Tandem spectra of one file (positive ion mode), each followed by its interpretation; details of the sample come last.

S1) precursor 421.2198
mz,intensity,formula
421.222,999,C21H34NaO7+ precursor
403.209,412,C21H32NaO6+ loss of H2O
404.211,79,
257.042,52,
229.046,42,
120.066,39,
201.052,35,C10H10NaO3+
165.088,33,C8H14NaO2+
347.179,27,
391.026,25,
74.060,25,
70.065,20,
385.201,19,
177.088,18,C9H14NaO2+
Assignment: Ion C21H34NaO7+, likely [M+Na]+ of C21H34O7; structure open. Confidence 0.91. Retention time: 229 s.

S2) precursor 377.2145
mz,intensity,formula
177.088,999,C7H9N6+
207.099,998,C8H11N6O+
163.073,451,C6H7N6+
283.151,280,C11H19N6O3+ loss of C3H10O3
269.136,223,
239.125,150,
208.102,58,
253.141,57,
178.092,47,
359.147,37,
301.162,37,C11H21N6O4+ loss of C3H8O2
337.159,30,
284.154,22,
Assignment: [M+H]+ of C14H28N6O6; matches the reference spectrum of COCN(CO)c1nc(N(COC)COC)nc(N(COC)COC)n1. Retention time: 229 s.

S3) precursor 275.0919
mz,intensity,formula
257.081,999,C15H13O4+ loss of H2O
275.092,324,C15H15O5+ precursor
229.086,121,C14H13O3+ loss of CH2O2
201.091,109,C13H13O2+ loss of C2H2O3
258.084,88,
151.039,56,C8H7O3+
239.070,56,C15H11O3+ loss of 2 H2O
211.076,36,
94.064,33,
153.982,32,
197.060,31,
225.055,30,
231.102,27,
195.029,26,
Assignment: Composition C15H15O5+; not identified further. Likely class: Benzopyrans. Confidence 1.00. Retention time: 230 s.

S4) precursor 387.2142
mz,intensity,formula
387.214,999,C21H32NaO5+ precursor
247.167,500,C14H24NaO2+
248.170,49,
163.037,14,
Assignment: Ion C21H32NaO5+, likely [M+Na]+ of C21H32O5; structure open. Confidence 0.98. Retention time: 231 s.
Chance of each structure for C21H32O5 [M+Na]+: Talarolutin B, CC1CC(=O)C2=C(O1)OC1(C)CCC3C(C)(C)C(O)CC(O)C3(C)C1C2 22%; Tricycloalternarene 6a, CC(CCC(O)C(C)(C)O)C1=CCC2(C)OC3=C(CC12)C(=O)CCC3O 11%; Tricycloalternarene E, CC(CO)CCCC(C)C1=CCC2(C)OC3=C(CC12O)C(=O)C(O)CC3 11%; Tricycloalternarene 6b, CC(CCC(O)C(C)(C)O)C1=CCC2(C)OC3=C(CC12)C(=O)C(O)CC3 8%; something else 48%

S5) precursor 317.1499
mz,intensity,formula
148.076,999,C9H10NO+
120.081,149,C8H10N+
299.139,149,C17H19N2O3+ loss of H2O
149.079,49,
170.060,34,
272.081,32,
152.071,21,
102.091,20,
Assignment: Best ion formula, uncertain: C17H21N2O4+. Confidence 0.81. Retention time: 231 s.

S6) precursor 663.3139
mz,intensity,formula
343.151,999,C18H24NaO5+
203.104,137,C11H16NaO2+
344.155,108,
163.037,51,C7H8NaO3+
Assignment: Composition C36H48NaO10+; not identified further. Confidence 0.92. Retention time: 231 s.

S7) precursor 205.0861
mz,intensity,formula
145.065,999,C10H9O+ loss of C2H4O2
187.075,795,C12H11O2+ loss of H2O
159.081,420,C11H11O+ loss of CH2O2
205.086,391,C12H13O3+ precursor
163.075,366,C10H11O2+ loss of C2H2O
147.044,227,C9H7O2+ loss of C3H6O
144.057,196,C10H8O+•
131.086,129,C10H11+ loss of C2H2O3
188.034,124,
121.065,75,C8H9O+ loss of C4H4O2
146.069,58,
141.070,54,C11H9+ loss of CH2O2 + H2O
132.081,53,
169.065,43,C12H9O+ loss of 2 H2O
Assignment: Composition C12H13O3+; not identified further. Confidence 1.00. Retention time: 232 s.

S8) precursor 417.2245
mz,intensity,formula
417.226,999,C22H34NaO6+ precursor
263.162,325,C14H24NaO3+
264.166,35,
247.167,30,C14H24NaO2+
245.151,21,C14H22NaO2+
367.070,20,
177.052,19,C8H10NaO3+
399.217,10,
349.061,10,
159.117,10,
134.097,8,
95.086,8,
133.101,7,
119.086,7,
Assignment: Ion C22H34NaO6+, likely [M+Na]+ of C22H34O6; structure open. Likely class: Prenol lipids. Confidence 0.95. Retention time: 233 s.
Chance of each structure for C22H34O6 [M+Na]+: Guignardone W, COC1CC(O)C2=C(CC3C(C(C)=CCC(O)C(C)(C)O)CCC3(C)O2)C1=O 15%; something else 85%

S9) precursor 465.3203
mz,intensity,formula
447.310,999,C27H43O5+ loss of H2O
465.320,710,C27H45O6+ precursor
239.180,653,C18H23+
429.300,616,C27H41O4+ loss of 2 H2O
281.226,605,
85.065,466,C5H9O+
257.190,457,C18H25O+
113.060,447,C6H9O2+
299.237,327,C21H31O+
251.180,322,C19H23+
305.211,285,C19H29O3+
275.201,280,C18H27O2+
269.190,225,
393.279,200,C27H37O2+ loss of H8O4
Assignment: Precursor ion composition C27H45O6+; no structure assigned. Retention time: 236 s.

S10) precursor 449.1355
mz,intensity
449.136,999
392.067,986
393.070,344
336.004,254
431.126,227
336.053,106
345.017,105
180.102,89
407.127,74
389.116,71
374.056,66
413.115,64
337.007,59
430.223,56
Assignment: Unknown. Retention time: 236 s.

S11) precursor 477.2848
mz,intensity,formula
477.285,999,C27H41O7+ precursor
441.263,867,C27H37O5+ loss of 2 H2O
459.274,579,C27H39O6+ loss of H2O
423.253,492,C27H35O4+ loss of 3 H2O
85.064,385,C5H9O+
311.201,352,C21H27O2+
113.060,331,C6H9O2+
405.242,328,C27H33O3+ loss of H8O4
293.190,237,
329.212,196,C21H29O3+
442.267,158,
460.278,111,
123.080,101,C8H11O+
299.164,97,C19H23O3+
Assignment: Composition C27H41O7+; not identified further. Confidence 0.95. Retention time: 238 s.

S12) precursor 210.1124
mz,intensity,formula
154.050,999,C7H8NO3+ loss of C4H8
112.039,172,C5H6NO2+ loss of C6H10O
168.066,114,C8H10NO3+ loss of C3H6
210.112,73,C11H16NO3+ precursor
155.053,46,
150.055,40,C8H8NO2+ loss of C3H8O
Assignment: Composition C11H16NO3+; not identified further. Confidence 1.00. Retention time: 238 s.

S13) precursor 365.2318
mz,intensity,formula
329.211,999,C21H29O3+ loss of 2 H2O
347.222,685,C21H31O4+ loss of H2O
215.128,669,C11H19O4+
189.164,577,C14H21+
123.044,413,C7H7O2+
121.101,400,
109.101,359,C8H13+
141.055,357,C7H9O3+
311.200,313,C21H27O2+ loss of 3 H2O
119.086,311,C9H11+
221.117,292,C13H17O3+
95.049,282,C6H7O+
147.117,271,C11H15+
347.183,237,
Assignment: Composition C21H33O5+; not identified further. Confidence 1.00. Retention time: 239 s.

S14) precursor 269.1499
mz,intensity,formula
241.155,999,C12H21N2O3+ loss of CO
195.150,621,C11H19N2O+ loss of C2H2O3
223.145,468,C12H19N2O2+ loss of CH2O2
269.151,356,C13H21N2O4+ precursor
96.081,263,C6H10N+
163.073,213,
177.089,208,
86.097,174,C5H12N+
242.158,73,
167.154,71,C10H19N2+
136.062,69,
84.081,67,C5H10N+
95.086,51,C7H11+
167.143,48,C11H19O+
Assignment: Composition C13H21N2O4+; not identified further. Confidence 0.97. Retention time: 241 s.

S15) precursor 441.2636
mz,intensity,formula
441.262,999,C27H37O5+ precursor
423.253,752,C27H35O4+ loss of H2O
405.243,350,C27H33O3+ loss of 2 H2O
327.196,160,C21H27O3+
424.257,132,
109.067,89,
387.232,88,C27H31O2+ loss of 3 H2O
311.200,87,C21H27O2+
353.212,82,C23H29O3+ loss of C4H8O2
281.156,81,
309.185,81,C21H25O2+
123.082,80,
85.066,69,
173.097,62,C12H13O+
Assignment: Composition C27H37O5+; not identified further. Confidence 1.00. Retention time: 242 s.

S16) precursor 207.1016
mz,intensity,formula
135.044,999,C8H7O2+ loss of C4H8O
161.096,743,C11H13O+ loss of CH2O2
133.065,365,C9H9O+ loss of C3H6O2
147.081,305,C10H11O+ loss of C2H4O2
84.960,248,
145.065,190,C10H9O+ loss of C2H6O2
177.089,185,
207.102,165,C12H15O3+ precursor
189.091,157,C12H13O2+ loss of H2O
143.997,135,
147.117,135,
171.081,133,C12H11O+ loss of 2 H2O
108.045,123,
121.065,106,C8H9O+ loss of C4H6O2
Assignment: Composition C12H15O3+; not identified further. Confidence 0.99. Retention time: 242 s.

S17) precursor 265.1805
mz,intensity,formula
247.170,999,C16H23O2+ loss of H2O
229.159,415,C16H21O+ loss of 2 H2O
159.117,306,C12H15+
203.107,299,C13H15O2+ loss of C3H10O
187.148,286,C14H19+ loss of C2H6O3
109.101,246,C8H13+
201.164,240,C15H21+ loss of CH2O2 + H2O
133.101,182,C10H13+
161.096,179,C11H13O+
135.081,177,C9H11O+
95.086,171,C7H11+
107.086,171,C8H11+
93.070,164,C7H9+
265.182,155,C16H25O3+ precursor
Assignment: Composition C16H25O3+; not identified further. Confidence 0.99. Retention time: 244 s.

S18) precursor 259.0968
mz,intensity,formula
259.097,999,C15H15O4+ precursor
213.091,164,C14H13O2+ loss of CH2O2
109.029,163,C6H5O2+
241.086,142,C15H13O3+ loss of H2O
177.055,101,C10H9O3+ loss of C5H6O
227.070,43,C14H11O3+ loss of CH4O
137.060,42,C8H9O2+
199.075,33,C13H11O2+ loss of C2H4O2
231.102,30,C14H15O3+ loss of CO
217.086,21,C13H13O3+ loss of C2H2O
181.065,19,C13H9O+ loss of C2H6O3
226.092,19,
198.068,18,C13H10O2+•
123.044,17,C7H7O2+
Assignment: Ion C15H15O4+, likely [M+H]+ of C15H14O4; structure open. Confidence 0.94. Retention time: 245 s.

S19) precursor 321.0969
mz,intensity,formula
303.086,999,C16H15O6+ loss of H2O
231.065,212,C13H11O4+ loss of C3H6O3
229.086,189,C14H13O3+ loss of C2H4O4
273.076,147,C15H13O5+ loss of CH4O2
285.076,144,C16H13O5+ loss of 2 H2O
257.080,122,C15H13O4+ loss of CH2O2 + H2O
304.089,104,
303.051,104,
303.159,87,
259.096,79,C15H15O4+ loss of CH2O3
277.178,78,
163.112,72,
277.071,66,C14H13O6+ loss of C2H4O
285.148,62,
Assignment: Ion C16H17O7+, likely [M+H]+ of C16H16O7; structure open. Confidence 0.83. Retention time: 245 s.

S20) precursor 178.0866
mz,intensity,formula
150.091,999,C9H12NO+ loss of CO
178.086,816,C10H12NO2+ precursor
106.065,246,C7H8N+ loss of C3H4O2
122.097,116,C8H12N+ loss of C2O2
119.049,91,C8H7O+ loss of C2H5NO
151.095,66,
132.081,66,C9H10N+ loss of CH2O2
133.065,48,C9H9O+ loss of CH3NO
149.060,48,C9H9O2+ loss of CH3N
161.060,46,C10H9O2+ loss of NH3
80.050,46,C5H6N+ loss of C5H6O2
108.044,43,C6H6NO+ loss of C4H6O
160.076,40,C10H10NO+ loss of H2O
83.049,39,
Assignment: Composition C10H12NO2+; not identified further. May be an in-source fragment. Confidence 1.00. Retention time: 245 s.

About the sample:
Source: Alternaria
Acquired on: Q Exactive
Preparation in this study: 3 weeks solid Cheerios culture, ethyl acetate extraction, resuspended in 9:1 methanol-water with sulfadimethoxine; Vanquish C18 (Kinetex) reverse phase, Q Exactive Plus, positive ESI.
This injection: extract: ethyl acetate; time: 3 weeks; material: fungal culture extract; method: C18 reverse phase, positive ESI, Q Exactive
Study: Chemical and Genetic Fungal Diversity
Keywords: LCMS, ALTERNARIA
